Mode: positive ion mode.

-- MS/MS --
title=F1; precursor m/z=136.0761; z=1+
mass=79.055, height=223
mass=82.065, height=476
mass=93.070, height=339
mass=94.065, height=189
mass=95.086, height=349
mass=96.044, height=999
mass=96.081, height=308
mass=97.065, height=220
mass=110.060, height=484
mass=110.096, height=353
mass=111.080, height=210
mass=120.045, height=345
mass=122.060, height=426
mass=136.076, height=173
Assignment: Ion formula C8H10NO+; adduct and structure open. Elutes at 2.1 min.
Peaks: 136.076 = C8H10NO+ (precursor); 122.060 = C7H8NO+ loss of CH2; 120.045 = C7H6NO+ loss of CH4; 110.060 = C6H8NO+ loss of C2H2; 97.065 = C6H9O+ loss of C2HN; 96.044 = C5H6NO+ loss of C3H4; 94.065 = C6H8N+ loss of C2H2O; 93.070 = C7H9+ loss of HNCO; 82.065 = C5H8N+ loss of C3H2O; 79.055 = C6H7+ loss of C2H3NO

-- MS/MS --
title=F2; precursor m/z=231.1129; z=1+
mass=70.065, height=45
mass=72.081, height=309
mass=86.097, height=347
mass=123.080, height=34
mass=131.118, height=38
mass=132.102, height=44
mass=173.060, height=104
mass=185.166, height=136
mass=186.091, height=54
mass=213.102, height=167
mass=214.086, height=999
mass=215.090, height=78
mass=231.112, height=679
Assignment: Ion formula C13H15N2O2+; adduct and structure open. Elutes at 2.1 min.
Peaks: 231.112 = C13H15N2O2+ (precursor); 214.086 = C13H12NO2+ loss of NH3; 213.102 = C13H13N2O+ loss of H2O; 173.060 = C11H9O2+ loss of C2H6N2; 72.081 = C4H10N+; 70.065 = C4H8N+

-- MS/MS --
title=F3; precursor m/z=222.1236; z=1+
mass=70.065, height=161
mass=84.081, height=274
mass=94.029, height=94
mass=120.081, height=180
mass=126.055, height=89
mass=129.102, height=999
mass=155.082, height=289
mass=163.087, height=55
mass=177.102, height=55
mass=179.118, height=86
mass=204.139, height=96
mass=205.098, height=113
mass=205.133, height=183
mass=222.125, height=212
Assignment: Ion formula C11H16N3O2+; adduct and structure open. Elutes at 2.1 min.
Peaks: 222.125 = C11H16N3O2+ (precursor); 205.098 = C11H13N2O2+ loss of NH3; 179.118 = C10H15N2O+ loss of HNCO; 177.102 = C10H13N2O+ loss of CH3NO; 163.087 = C9H11N2O+ loss of C2H5NO; 155.082 = C7H11N2O2+ loss of C4H5N; 129.102 = C6H13N2O+ loss of C5H3NO; 126.055 = C6H8NO2+ loss of C5H8N2; 120.081 = C8H10N+; 94.029 = C5H4NO+; 84.081 = C5H10N+; 70.065 = C4H8N+

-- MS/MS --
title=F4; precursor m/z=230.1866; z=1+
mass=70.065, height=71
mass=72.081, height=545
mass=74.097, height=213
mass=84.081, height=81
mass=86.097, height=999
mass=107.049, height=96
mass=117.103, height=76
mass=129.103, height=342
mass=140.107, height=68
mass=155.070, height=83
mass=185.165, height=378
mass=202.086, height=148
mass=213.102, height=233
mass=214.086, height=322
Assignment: Ion C11H24N3O2+, likely [M+H]+ of C11H23N3O2; structure open. Likely class: Carboxylic acids and derivatives. Elutes at 2.1 min.
Peaks: 185.165 = C10H21N2O+ loss of CH3NO; 140.107 = C8H14NO+ loss of C3H10N2O; 129.103 = C6H13N2O+; 117.103 = C5H13N2O+; 107.049 = C7H7O+; 86.097 = C5H12N+; 84.081 = C5H10N+; 74.097 = C4H12N+; 72.081 = C4H10N+; 70.065 = C4H8N+

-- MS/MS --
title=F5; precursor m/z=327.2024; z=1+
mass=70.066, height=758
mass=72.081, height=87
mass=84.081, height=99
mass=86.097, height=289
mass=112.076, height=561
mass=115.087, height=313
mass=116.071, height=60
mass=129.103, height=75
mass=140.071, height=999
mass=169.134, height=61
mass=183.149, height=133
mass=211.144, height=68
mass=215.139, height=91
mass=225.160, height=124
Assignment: Ion C15H27N4O4+, likely [M+H]+ of C15H26N4O4; structure open. Likely class: Polypeptides. Elutes at 2.1 min.
Peaks: 225.160 = C12H21N2O2+; 215.139 = C10H19N2O3+; 211.144 = C11H19N2O2+; 183.149 = C10H19N2O+; 169.134 = C9H17N2O+; 140.071 = C7H10NO2+; 129.103 = C6H13N2O+; 116.071 = C5H10NO2+; 115.087 = C5H11N2O+; 112.076 = C6H10NO+; 86.097 = C5H12N+; 84.081 = C5H10N+; 72.081 = C4H10N+; 70.066 = C4H8N+

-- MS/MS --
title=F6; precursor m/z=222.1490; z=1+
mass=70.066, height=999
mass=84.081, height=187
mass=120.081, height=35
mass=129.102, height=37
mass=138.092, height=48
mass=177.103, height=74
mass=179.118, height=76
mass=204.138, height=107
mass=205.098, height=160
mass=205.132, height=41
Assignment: Ion formula C13H20NO2+; adduct and structure open. Elutes at 2.2 min.
Peaks: 204.138 = C13H18NO+ loss of H2O; 138.092 = C8H12NO+ loss of C5H8O; 84.081 = C5H10N+; 70.066 = C4H8N+

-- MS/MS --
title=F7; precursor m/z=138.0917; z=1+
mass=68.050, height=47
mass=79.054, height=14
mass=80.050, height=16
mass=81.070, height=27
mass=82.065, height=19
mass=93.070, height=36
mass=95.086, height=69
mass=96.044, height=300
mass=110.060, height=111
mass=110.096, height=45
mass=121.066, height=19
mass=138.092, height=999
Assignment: Ion formula C8H12NO+; adduct and structure open. Elutes at 2.2 min.
Peaks: 138.092 = C8H12NO+ (precursor); 121.066 = C8H9O+ loss of NH3; 110.096 = C7H12N+ loss of CO; 110.060 = C6H8NO+ loss of C2H4; 96.044 = C5H6NO+ loss of C3H6; 95.086 = C7H11+ loss of HNCO; 93.070 = C7H9+ loss of CH3NO; 82.065 = C5H8N+ loss of C3H4O; 81.070 = C6H9+ loss of C2H3NO; 80.050 = C5H6N+ loss of C3H6O; 79.054 = C6H7+ loss of C2H5NO; 68.050 = C4H6N+ loss of C4H6O

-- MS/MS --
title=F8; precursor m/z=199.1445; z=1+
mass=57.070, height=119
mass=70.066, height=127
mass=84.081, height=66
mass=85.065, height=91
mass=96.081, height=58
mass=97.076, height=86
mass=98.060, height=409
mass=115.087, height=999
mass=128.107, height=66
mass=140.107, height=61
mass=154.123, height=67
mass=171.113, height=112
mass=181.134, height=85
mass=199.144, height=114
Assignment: Ion formula C10H19N2O2+; adduct and structure open. Elutes at 2.2 min.
Peaks: 199.144 = C10H19N2O2+ (precursor); 181.134 = C10H17N2O+ loss of H2O; 171.113 = C8H15N2O2+ loss of C2H4; 154.123 = C9H16NO+ loss of CH3NO; 140.107 = C8H14NO+ loss of C2H5NO; 128.107 = C7H14NO+ loss of C3H5NO; 115.087 = C5H11N2O+ loss of C5H8O; 98.060 = C5H8NO+; 97.076 = C5H9N2+; 96.081 = C6H10N+; 85.065 = C5H9O+; 84.081 = C5H10N+; 70.066 = C4H8N+; 57.070 = C4H9+

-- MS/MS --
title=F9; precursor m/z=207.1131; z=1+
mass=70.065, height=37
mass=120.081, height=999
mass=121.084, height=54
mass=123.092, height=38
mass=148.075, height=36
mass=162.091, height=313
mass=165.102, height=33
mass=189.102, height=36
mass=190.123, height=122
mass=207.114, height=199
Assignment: Ion formula C11H15N2O2+; adduct and structure open. Elutes at 2.2 min.
Peaks: 207.114 = C11H15N2O2+ (precursor); 162.091 = C10H12NO+ loss of CH3NO; 120.081 = C8H10N+ loss of C3H5NO2
Structure candidates for C11H14N2O2 [M+H]+, most likely first: 2-acetamido-3-phenylpropanamide, CC(=O)NC(Cc1ccccc1)C(N)=O 0.11; other 0.89

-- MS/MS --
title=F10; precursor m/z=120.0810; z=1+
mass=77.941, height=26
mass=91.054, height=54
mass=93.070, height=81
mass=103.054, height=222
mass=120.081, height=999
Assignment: Ion formula C8H10N+; adduct and structure open. Elutes at 2.2 min.
Peaks: 120.081 = C8H10N+ (precursor); 103.054 = C8H7+ loss of NH3; 93.070 = C7H9+ loss of HCN; 91.054 = C7H7+ loss of CH3N

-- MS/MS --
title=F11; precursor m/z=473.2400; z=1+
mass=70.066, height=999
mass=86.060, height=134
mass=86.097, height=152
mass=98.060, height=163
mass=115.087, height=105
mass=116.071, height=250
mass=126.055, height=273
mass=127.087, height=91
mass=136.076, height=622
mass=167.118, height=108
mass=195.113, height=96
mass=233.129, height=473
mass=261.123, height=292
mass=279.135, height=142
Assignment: Ion C24H33N4O6+, likely [M+H]+ of C24H32N4O6; structure open. Likely class: Polypeptides. Elutes at 2.2 min.
Peaks: 279.135 = C14H19N2O4+; 261.123 = C14H17N2O3+; 233.129 = C13H17N2O2+; 195.113 = C10H15N2O2+; 167.118 = C9H15N2O+; 136.076 = C8H10NO+; 127.087 = C6H11N2O+; 126.055 = C6H8NO2+; 116.071 = C5H10NO2+; 115.087 = C5H11N2O+; 98.060 = C5H8NO+; 86.097 = C5H12N+; 86.060 = C4H8NO+; 70.066 = C4H8N+
Structure candidates for C24H32N4O6 [M+H]+, most likely first: O=C(O)C1CCCN1C(=O)C(Cc1ccc(O)cc1)NC(=O)C1CCCN1C(=O)C1CCCN1 (in silico) 0.13; other 0.87

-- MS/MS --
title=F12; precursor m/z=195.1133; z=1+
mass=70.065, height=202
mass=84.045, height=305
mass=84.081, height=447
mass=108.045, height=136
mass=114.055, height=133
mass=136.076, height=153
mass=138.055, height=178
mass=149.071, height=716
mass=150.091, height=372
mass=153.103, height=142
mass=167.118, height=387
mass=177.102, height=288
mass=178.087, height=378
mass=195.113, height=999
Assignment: Ion formula C10H15N2O2+; adduct and structure open. Elutes at 2.2 min.
Peaks: 195.113 = C10H15N2O2+ (precursor); 178.087 = C10H12NO2+ loss of NH3; 177.102 = C10H13N2O+ loss of H2O; 167.118 = C9H15N2O+ loss of CO; 153.103 = C8H13N2O+ loss of C2H2O; 150.091 = C9H12NO+ loss of CH3NO; 149.071 = C8H9N2O+ loss of C2H6O; 138.055 = C7H8NO2+ loss of C3H7N; 136.076 = C8H10NO+ loss of C2H5NO; 114.055 = C5H8NO2+ loss of C5H7N; 108.045 = C6H6NO+ loss of C4H9NO; 84.081 = C5H10N+; 84.045 = C4H6NO+; 70.065 = C4H8N+

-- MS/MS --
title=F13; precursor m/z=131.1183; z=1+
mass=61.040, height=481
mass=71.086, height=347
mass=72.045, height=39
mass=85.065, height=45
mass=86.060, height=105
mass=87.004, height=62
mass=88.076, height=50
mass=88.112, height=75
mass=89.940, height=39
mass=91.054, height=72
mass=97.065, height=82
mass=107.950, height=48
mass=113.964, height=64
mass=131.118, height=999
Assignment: Ion C6H15N2O+, likely [M+H]+ of C6H14N2O; structure open. Elutes at 2.2 min.
Peaks: 131.118 = C6H15N2O+ (precursor); 88.112 = C5H14N+ loss of HNCO; 88.076 = C4H10NO+ loss of C2H5N; 86.060 = C4H8NO+ loss of C2H7N; 85.065 = C5H9O+ loss of CH6N2; 72.045 = C3H6NO+ loss of C3H9N; 71.086 = C5H11+ loss of CH4N2O

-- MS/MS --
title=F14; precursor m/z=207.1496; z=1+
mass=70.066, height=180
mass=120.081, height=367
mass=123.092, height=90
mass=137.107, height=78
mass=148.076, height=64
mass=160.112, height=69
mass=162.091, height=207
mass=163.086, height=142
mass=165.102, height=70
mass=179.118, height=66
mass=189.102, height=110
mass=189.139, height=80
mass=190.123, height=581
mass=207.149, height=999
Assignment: Ion formula C12H19N2O+; adduct and structure open. Elutes at 2.2 min.
Peaks: 207.149 = C12H19N2O+ (precursor); 190.123 = C12H16NO+ loss of NH3; 189.139 = C12H17N2+ loss of H2O; 179.118 = C10H15N2O+ loss of C2H4; 165.102 = C9H13N2O+ loss of C3H6; 163.086 = C9H11N2O+ loss of C3H8; 162.091 = C10H12NO+ loss of C2H7N; 160.112 = C11H14N+ loss of CH5NO; 148.076 = C9H10NO+ loss of C3H9N; 137.107 = C8H13N2+ loss of C4H6O; 123.092 = C7H11N2+ loss of C5H8O; 120.081 = C8H10N+ loss of C4H9NO; 70.066 = C4H8N+

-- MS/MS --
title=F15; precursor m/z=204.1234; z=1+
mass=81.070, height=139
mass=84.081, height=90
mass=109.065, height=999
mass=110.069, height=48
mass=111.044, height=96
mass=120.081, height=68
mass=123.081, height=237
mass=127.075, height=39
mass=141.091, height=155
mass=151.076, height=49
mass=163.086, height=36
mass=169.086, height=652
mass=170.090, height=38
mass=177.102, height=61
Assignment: Ion C9H18NO4+, likely [M+NH4]+ of C9H14O4; structure open. Likely class: Lactones. Elutes at 2.2 min.
Peaks: 169.086 = C9H13O3+ loss of H2O + NH3; 151.076 = C9H11O2+ loss of 2 H2O + NH3; 141.091 = C8H13O2+ loss of CH5NO2; 123.081 = C8H11O+ loss of CH7NO3; 111.044 = C6H7O2+ loss of C3H11NO2; 109.065 = C7H9O+ loss of C2H9NO3; 81.070 = C6H9+
Structure candidates for C9H14O4 [M+NH4]+, most likely first: 3-(2,2-dimethyl-5-oxooxolan-3-yl)propanoic acid, CC1(C)OC(=O)CC1CCC(=O)O 0.06; 3-hydroxy-5,5-dimethyl-3-(2-oxopropyl)oxolan-2-one, CC(=O)CC1(O)CC(C)(C)OC1=O 0.04; other 0.90

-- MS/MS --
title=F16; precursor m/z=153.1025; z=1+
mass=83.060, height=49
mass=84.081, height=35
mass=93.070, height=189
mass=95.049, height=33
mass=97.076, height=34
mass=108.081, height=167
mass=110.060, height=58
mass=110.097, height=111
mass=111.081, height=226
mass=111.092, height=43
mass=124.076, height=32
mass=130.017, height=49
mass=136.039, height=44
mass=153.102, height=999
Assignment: Ion formula C8H13N2O+; adduct and structure open. Elutes at 2.3 min.
Peaks: 153.102 = C8H13N2O+ (precursor); 124.076 = C7H10NO+ loss of CH3N; 111.092 = C6H11N2+ loss of C2H2O; 111.081 = C7H11O+ loss of CH2N2; 110.097 = C7H12N+ loss of HNCO; 110.060 = C6H8NO+ loss of C2H5N; 108.081 = C7H10N+ loss of CH3NO; 97.076 = C5H9N2+ loss of C3H4O; 95.049 = C6H7O+ loss of C2H6N2; 93.070 = C7H9+ loss of CH4N2O; 84.081 = C5H10N+ loss of C3H3NO; 83.060 = C4H7N2+ loss of C4H6O

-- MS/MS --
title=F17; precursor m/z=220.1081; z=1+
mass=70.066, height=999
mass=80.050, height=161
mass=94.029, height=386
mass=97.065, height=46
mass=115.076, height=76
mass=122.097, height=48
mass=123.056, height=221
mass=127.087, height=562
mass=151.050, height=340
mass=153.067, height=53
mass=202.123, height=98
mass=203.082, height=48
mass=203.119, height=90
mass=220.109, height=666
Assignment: Ion C11H14N3O2+, likely [M+H]+ of C11H13N3O2; structure open. Likely class: Carboxylic acids and derivatives. Elutes at 2.3 min.
Peaks: 220.109 = C11H14N3O2+ (precursor); 203.082 = C11H11N2O2+ loss of NH3; 153.067 = C7H9N2O2+ loss of C4H5N; 151.050 = C7H7N2O2+ loss of C4H7N; 127.087 = C6H11N2O+ loss of C5H3NO; 123.056 = C6H7N2O+ loss of C5H7NO; 122.097 = C8H12N+ loss of C3H2N2O2; 115.076 = C6H11O2+; 97.065 = C6H9O+; 94.029 = C5H4NO+; 80.050 = C5H6N+; 70.066 = C4H8N+
Structure candidates for C11H13N3O2 [M+H]+, most likely first: O=C(c1ccc[nH]1)N1CC(=O)N(C2CC2)C1 (in silico) 0.13; other 0.87

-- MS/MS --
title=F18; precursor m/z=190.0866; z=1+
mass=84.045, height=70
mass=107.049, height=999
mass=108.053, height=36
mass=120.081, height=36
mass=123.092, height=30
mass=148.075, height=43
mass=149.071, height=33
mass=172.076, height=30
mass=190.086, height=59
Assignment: Tentative composition C11H12NO2+. Elutes at 2.3 min.
Peaks: 190.086 = C11H12NO2+ (precursor); 148.075 = C9H10NO+ loss of C2H2O; 107.049 = C7H7O+ loss of C4H5NO; 84.045 = C4H6NO+

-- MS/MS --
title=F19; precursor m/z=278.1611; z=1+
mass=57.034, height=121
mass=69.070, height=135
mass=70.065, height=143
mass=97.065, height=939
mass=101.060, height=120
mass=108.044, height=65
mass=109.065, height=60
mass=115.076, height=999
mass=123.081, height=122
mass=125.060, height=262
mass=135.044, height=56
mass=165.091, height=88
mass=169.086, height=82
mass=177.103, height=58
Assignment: Ion C12H24NO6+, likely [M+NH4]+ of C12H20O6; structure open. Elutes at 2.3 min.
Peaks: 169.086 = C9H13O3+; 165.091 = C10H13O2+; 135.044 = C8H7O2+; 125.060 = C7H9O2+; 123.081 = C8H11O+; 115.076 = C6H11O2+; 109.065 = C7H9O+; 101.060 = C5H9O2+; 97.065 = C6H9O+; 69.070 = C5H9+; 57.034 = C3H5O+

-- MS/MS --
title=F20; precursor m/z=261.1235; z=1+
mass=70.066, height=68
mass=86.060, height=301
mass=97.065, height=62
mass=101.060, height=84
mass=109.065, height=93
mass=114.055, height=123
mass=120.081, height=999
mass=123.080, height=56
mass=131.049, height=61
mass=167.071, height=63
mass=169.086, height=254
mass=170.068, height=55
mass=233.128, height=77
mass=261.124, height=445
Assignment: Ion formula C14H17N2O3+; adduct and structure open. Likely class: Carboxylic acids and derivatives. Elutes at 2.3 min.
Peaks: 261.124 = C14H17N2O3+ (precursor); 233.128 = C13H17N2O2+ loss of CO; 169.086 = C9H13O3+ loss of C5H4N2; 167.071 = C9H11O3+ loss of C5H6N2; 131.049 = C9H7O+; 123.080 = C8H11O+; 120.081 = C8H10N+; 114.055 = C5H8NO2+; 109.065 = C7H9O+; 101.060 = C5H9O2+; 97.065 = C6H9O+; 86.060 = C4H8NO+; 70.066 = C4H8N+

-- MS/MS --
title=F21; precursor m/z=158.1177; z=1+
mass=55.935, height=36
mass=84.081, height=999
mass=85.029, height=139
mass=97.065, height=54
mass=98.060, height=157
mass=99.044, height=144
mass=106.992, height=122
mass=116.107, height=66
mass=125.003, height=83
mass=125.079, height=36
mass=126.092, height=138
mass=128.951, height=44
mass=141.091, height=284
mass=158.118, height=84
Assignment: Ion formula C8H16NO2+; adduct and structure open. Elutes at 2.4 min.
Peaks: 158.118 = C8H16NO2+ (precursor); 141.091 = C8H13O2+ loss of NH3; 126.092 = C7H12NO+ loss of CH4O; 116.107 = C6H14NO+ loss of C2H2O; 99.044 = C5H7O2+ loss of C3H9N; 98.060 = C5H8NO+ loss of C3H8O; 97.065 = C6H9O+ loss of C2H7NO; 85.029 = C4H5O2+ loss of C4H11N; 84.081 = C5H10N+ loss of C3H6O2

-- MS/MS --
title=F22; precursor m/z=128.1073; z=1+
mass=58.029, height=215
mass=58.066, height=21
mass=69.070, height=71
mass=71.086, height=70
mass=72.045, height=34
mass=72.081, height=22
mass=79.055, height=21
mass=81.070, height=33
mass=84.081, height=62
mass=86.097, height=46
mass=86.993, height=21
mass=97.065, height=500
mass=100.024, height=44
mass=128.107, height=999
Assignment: Ion formula C7H14NO+; adduct and structure open. Elutes at 2.4 min.
Peaks: 128.107 = C7H14NO+ (precursor); 97.065 = C6H9O+ loss of CH5N; 86.097 = C5H12N+ loss of C2H2O; 84.081 = C5H10N+ loss of C2H4O; 81.070 = C6H9+ loss of CH5NO; 79.055 = C6H7+ loss of CH7NO; 72.081 = C4H10N+ loss of C3H4O; 72.045 = C3H6NO+ loss of C4H8; 71.086 = C5H11+ loss of C2H3NO; 69.070 = C5H9+ loss of C2H5NO; 58.066 = C3H8N+ loss of C4H6O; 58.029 = C2H4NO+ loss of C5H10

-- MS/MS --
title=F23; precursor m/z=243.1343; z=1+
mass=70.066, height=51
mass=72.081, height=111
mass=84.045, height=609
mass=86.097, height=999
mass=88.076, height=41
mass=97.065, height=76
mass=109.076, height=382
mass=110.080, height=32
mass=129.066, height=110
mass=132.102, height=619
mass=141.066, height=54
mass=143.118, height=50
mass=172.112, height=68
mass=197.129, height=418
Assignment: Ion formula C11H19N2O4+; adduct and structure open. Likely class: Carboxylic acids and derivatives. Elutes at 2.4 min.
Peaks: 197.129 = C10H17N2O2+ loss of CH2O2; 143.118 = C7H15N2O+; 141.066 = C6H9N2O2+; 132.102 = C6H14NO2+; 129.066 = C5H9N2O2+; 109.076 = C6H9N2+; 97.065 = C6H9O+; 88.076 = C4H10NO+; 86.097 = C5H12N+; 84.045 = C4H6NO+; 72.081 = C4H10N+; 70.066 = C4H8N+

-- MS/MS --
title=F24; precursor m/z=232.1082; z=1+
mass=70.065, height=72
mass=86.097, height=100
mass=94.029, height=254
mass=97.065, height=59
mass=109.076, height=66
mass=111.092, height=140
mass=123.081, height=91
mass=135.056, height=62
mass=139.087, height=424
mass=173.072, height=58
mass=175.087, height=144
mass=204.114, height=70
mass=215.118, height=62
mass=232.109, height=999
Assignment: Ion C12H14N3O2+, likely [M+H]+ of C12H13N3O2; structure open. Elutes at 2.4 min.
Peaks: 232.109 = C12H14N3O2+ (precursor); 204.114 = C11H14N3O+ loss of CO; 175.087 = C10H11N2O+ loss of C2H3NO; 173.072 = C10H9N2O+ loss of C2H5NO; 139.087 = C7H11N2O+ loss of C5H3NO; 135.056 = C7H7N2O+ loss of C5H7NO; 123.081 = C8H11O+; 111.092 = C6H11N2+; 109.076 = C6H9N2+; 97.065 = C6H9O+; 94.029 = C5H4NO+; 70.065 = C4H8N+

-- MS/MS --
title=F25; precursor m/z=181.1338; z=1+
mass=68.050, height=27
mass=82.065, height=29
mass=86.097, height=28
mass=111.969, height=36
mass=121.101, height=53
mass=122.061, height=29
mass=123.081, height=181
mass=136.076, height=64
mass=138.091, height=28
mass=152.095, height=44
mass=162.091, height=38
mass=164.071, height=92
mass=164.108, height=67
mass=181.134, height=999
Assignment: Ion formula C10H17N2O+; adduct and structure open. Elutes at 2.4 min.
Peaks: 181.134 = C10H17N2O+ (precursor); 164.108 = C10H14NO+ loss of NH3; 152.095 = C8H12N2O+•; 138.091 = C8H12NO+ loss of C2H5N; 136.076 = C8H10NO+ loss of C2H7N; 123.081 = C8H11O+ loss of C2H6N2; 122.061 = C7H8NO+ loss of C3H9N; 121.101 = C9H13+ loss of CH4N2O; 86.097 = C5H12N+ loss of C5H5NO; 82.065 = C5H8N+ loss of C5H9NO; 68.050 = C4H6N+

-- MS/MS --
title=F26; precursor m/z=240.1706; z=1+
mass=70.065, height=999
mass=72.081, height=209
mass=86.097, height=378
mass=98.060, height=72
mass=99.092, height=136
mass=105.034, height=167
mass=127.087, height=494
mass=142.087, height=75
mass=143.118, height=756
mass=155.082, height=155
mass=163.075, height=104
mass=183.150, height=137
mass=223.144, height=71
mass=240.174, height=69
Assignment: Ion formula C12H22N3O2+; adduct and structure open. Likely class: Carboxylic acids and derivatives. Elutes at 2.5 min.
Peaks: 223.144 = C12H19N2O2+ loss of NH3; 183.150 = C10H19N2O+ loss of C2H3NO; 155.082 = C7H11N2O2+ loss of C5H11N; 143.118 = C7H15N2O+ loss of C5H7NO; 142.087 = C7H12NO2+ loss of C5H10N2; 127.087 = C6H11N2O+; 105.034 = C7H5O+; 99.092 = C5H11N2+; 98.060 = C5H8NO+; 86.097 = C5H12N+; 72.081 = C4H10N+; 70.065 = C4H8N+

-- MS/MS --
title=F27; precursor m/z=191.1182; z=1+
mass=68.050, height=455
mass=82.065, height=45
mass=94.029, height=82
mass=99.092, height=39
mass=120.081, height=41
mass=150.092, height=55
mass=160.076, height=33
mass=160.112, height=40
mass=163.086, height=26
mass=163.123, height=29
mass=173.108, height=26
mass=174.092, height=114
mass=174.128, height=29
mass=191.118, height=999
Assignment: Ion formula C11H15N2O+; adduct and structure open. Elutes at 2.5 min.
Peaks: 191.118 = C11H15N2O+ (precursor); 174.092 = C11H12NO+ loss of NH3; 173.108 = C11H13N2+ loss of H2O; 163.123 = C10H15N2+ loss of CO; 163.086 = C9H11N2O+ loss of C2H4; 160.076 = C10H10NO+ loss of CH5N; 150.092 = C9H12NO+ loss of C2H3N; 120.081 = C8H10N+ loss of C3H5NO; 99.092 = C5H11N2+ loss of C6H4O; 94.029 = C5H4NO+ loss of C6H11N; 82.065 = C5H8N+; 68.050 = C4H6N+

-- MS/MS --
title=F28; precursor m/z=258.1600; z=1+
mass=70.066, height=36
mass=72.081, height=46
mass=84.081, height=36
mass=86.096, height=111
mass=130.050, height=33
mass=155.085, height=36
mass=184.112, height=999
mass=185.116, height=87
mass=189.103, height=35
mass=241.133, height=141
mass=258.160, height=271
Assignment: Tentative composition C15H20N3O+. Elutes at 2.5 min.
Peaks: 258.160 = C15H20N3O+ (precursor); 241.133 = C15H17N2O+ loss of NH3; 184.112 = C13H14N+ loss of C2H6N2O; 86.096 = C5H12N+; 72.081 = C4H10N+

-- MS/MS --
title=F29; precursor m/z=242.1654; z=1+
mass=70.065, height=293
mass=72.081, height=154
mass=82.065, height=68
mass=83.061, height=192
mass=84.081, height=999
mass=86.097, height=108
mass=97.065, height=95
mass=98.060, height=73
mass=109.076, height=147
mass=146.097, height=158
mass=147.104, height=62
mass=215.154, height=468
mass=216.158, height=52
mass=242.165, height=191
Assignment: Tentative composition C15H20N3+. Elutes at 2.5 min.
Peaks: 242.165 = C15H20N3+ (precursor); 215.154 = C14H19N2+ loss of HCN; 146.097 = C10H12N+ loss of C5H8N2; 109.076 = C6H9N2+; 86.097 = C5H12N+; 84.081 = C5H10N+; 83.061 = C4H7N2+; 82.065 = C5H8N+; 72.081 = C4H10N+; 70.065 = C4H8N+

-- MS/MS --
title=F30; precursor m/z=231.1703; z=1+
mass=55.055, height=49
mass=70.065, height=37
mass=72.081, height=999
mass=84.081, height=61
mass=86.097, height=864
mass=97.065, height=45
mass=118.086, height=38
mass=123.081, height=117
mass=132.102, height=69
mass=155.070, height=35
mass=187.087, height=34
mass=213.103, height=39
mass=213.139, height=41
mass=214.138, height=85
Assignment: Formula C11H22N2O3, ion [M+H]+. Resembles ValylIsoleucine (CCC(C)C(NC(=O)C(N)C(C)C)C(=O)O) but not peak for peak; possibly an isomer. Belongs to Carboxylic acids and derivatives. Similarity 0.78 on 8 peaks. Elutes at 2.5 min.
Peaks: 132.102 = C6H14NO2+ loss of C5H9NO; 86.097 = C5H12N+; 84.081 = C5H10N+; 72.081 = C4H10N+; 70.065 = C4H8N+; 55.055 = C4H7+

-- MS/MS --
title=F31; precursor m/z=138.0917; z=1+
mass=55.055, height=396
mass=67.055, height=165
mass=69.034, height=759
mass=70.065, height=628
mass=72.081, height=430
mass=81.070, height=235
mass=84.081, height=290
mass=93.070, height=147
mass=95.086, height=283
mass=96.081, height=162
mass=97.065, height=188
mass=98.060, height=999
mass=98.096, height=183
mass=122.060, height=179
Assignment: Ion formula C8H12NO+; adduct and structure open. Elutes at 2.5 min.
Peaks: 122.060 = C7H8NO+ loss of CH4; 98.060 = C5H8NO+ loss of C3H4; 97.065 = C6H9O+ loss of C2H3N; 96.081 = C6H10N+ loss of C2H2O; 95.086 = C7H11+ loss of HNCO; 93.070 = C7H9+ loss of CH3NO; 84.081 = C5H10N+ loss of C3H2O; 81.070 = C6H9+ loss of C2H3NO; 72.081 = C4H10N+ loss of C4H2O; 70.065 = C4H8N+ loss of C4H4O; 69.034 = C4H5O+ loss of C4H7N; 67.055 = C5H7+ loss of C3H5NO; 55.055 = C4H7+ loss of C4H5NO

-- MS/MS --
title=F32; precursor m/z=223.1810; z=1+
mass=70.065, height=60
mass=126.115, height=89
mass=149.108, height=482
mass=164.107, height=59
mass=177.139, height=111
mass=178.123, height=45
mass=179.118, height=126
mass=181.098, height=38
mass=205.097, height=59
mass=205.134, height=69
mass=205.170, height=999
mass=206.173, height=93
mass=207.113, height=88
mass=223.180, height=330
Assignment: Ion C13H23N2O+, likely [M+H]+ of C13H22N2O; structure open. Elutes at 2.6 min.
Peaks: 223.180 = C13H23N2O+ (precursor); 205.170 = C13H21N2+ loss of H2O; 179.118 = C10H15N2O+ loss of C3H8; 178.123 = C11H16NO+ loss of C2H7N; 177.139 = C11H17N2+ loss of C2H6O; 164.107 = C10H14NO+ loss of C3H9N; 149.108 = C9H13N2+ loss of C4H10O; 70.065 = C4H8N+

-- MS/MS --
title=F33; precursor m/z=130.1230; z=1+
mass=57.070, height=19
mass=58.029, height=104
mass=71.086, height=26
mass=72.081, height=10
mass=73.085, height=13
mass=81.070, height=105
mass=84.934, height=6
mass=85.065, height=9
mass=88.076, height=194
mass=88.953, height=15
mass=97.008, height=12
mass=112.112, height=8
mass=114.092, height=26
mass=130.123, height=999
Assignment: Ion C7H16NO+, likely [M+H]+ of C7H15NO; structure open. Likely class: Fatty Acyls. Elutes at 2.6 min.
Peaks: 130.123 = C7H16NO+ (precursor); 114.092 = C6H12NO+ loss of CH4; 88.076 = C4H10NO+ loss of C3H6; 85.065 = C5H9O+ loss of C2H7N; 81.070 = C6H9+ loss of CH7NO; 72.081 = C4H10N+ loss of C3H6O; 71.086 = C5H11+ loss of C2H5NO; 58.029 = C2H4NO+ loss of C5H12; 57.070 = C4H9+ loss of C3H7NO
Structure candidates for C7H15NO [M+H]+, most likely first: N,4-dimethylpentanamide, CNC(=O)CCC(C)C (in silico) 0.17; hexanoyl(methanidyl)azanium, [CH2-][NH2+]C(=O)CCCCC 0.07; other 0.76

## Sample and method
Sample origin: Homo sapiens
Mass spectrometer: Q Exactive
Material: tooth crown (enamel and dentin)
Method: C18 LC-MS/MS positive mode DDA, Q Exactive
Treatment: hydrogen peroxide bleaching
Dataset: phase 3 300 human teeth samples
Keywords: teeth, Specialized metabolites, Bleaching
